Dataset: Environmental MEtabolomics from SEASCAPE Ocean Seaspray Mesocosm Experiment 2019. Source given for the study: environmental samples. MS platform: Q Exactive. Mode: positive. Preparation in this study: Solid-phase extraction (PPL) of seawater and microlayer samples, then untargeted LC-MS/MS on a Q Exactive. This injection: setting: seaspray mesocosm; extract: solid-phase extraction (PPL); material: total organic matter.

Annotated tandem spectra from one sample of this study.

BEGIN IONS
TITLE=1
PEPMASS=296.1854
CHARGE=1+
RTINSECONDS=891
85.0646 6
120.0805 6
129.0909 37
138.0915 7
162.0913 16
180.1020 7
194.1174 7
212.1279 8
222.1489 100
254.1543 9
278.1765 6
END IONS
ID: Ion C16H26NO4+, likely [M+H]+ of C16H25NO4; structure open. Estimated probability 0.96.
Peak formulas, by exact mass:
85.0646: C5H9O+
120.0805: C8H10N+
129.0909: C7H13O2+
138.0915: C8H12NO+
162.0913: C10H12NO+
180.1020: C10H14NO2+
194.1174: C11H16NO2+
212.1279: C11H18NO3+
222.1489: C13H20NO2+

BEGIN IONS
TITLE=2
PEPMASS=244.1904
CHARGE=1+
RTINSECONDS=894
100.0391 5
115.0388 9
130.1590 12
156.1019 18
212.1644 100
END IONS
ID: Ion C13H26NO3+, likely [M+H]+ of C13H25NO3; structure open. Likely class: Fatty Acyls. Estimated probability 0.99.
Candidates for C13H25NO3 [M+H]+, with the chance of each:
methyl 4-[bis(2-methylpropyl)amino]-4-oxobutanoate, COC(=O)CCC(=O)N(CC(C)C)CC(C)C, p=0.24
CCCCN(CCCC)C(=O)CCC(=O)OC (in silico), p=0.15
other, p=0.61
Peak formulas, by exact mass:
100.0391: C4H6NO2+
115.0388: C5H7O3+
130.1590: C8H20N+
156.1019: C8H14NO2+
212.1644: C12H22NO2+

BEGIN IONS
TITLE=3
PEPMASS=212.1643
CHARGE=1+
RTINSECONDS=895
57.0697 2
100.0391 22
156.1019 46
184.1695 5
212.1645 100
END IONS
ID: Composition C12H22NO2+; not identified further. Estimated probability 1.00.
Peak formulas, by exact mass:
57.0697: C4H9+
100.0391: C4H6NO2+
156.1019: C8H14NO2+
184.1695: C11H22NO+
212.1645: C12H22NO2+ precursor

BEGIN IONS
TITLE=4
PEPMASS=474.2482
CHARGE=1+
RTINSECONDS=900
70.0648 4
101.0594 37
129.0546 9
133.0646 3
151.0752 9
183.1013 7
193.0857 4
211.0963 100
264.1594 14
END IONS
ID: Precursor ion composition C26H36NO7+; no structure assigned.
Peak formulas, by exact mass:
101.0594: C5H9O2+
129.0546: C6H9O3+
151.0752: C9H11O2+
183.1013: C10H15O3+
211.0963: C11H15O4+
264.1594: C15H22NO3+

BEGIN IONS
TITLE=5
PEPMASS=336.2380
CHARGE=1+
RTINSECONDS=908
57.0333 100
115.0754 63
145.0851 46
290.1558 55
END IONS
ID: Composition C16H34NO6+; not identified further. Estimated probability 0.93.
Peak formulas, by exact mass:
57.0333: C3H5O+
115.0754: C6H11O2+
145.0851: C7H13O3+
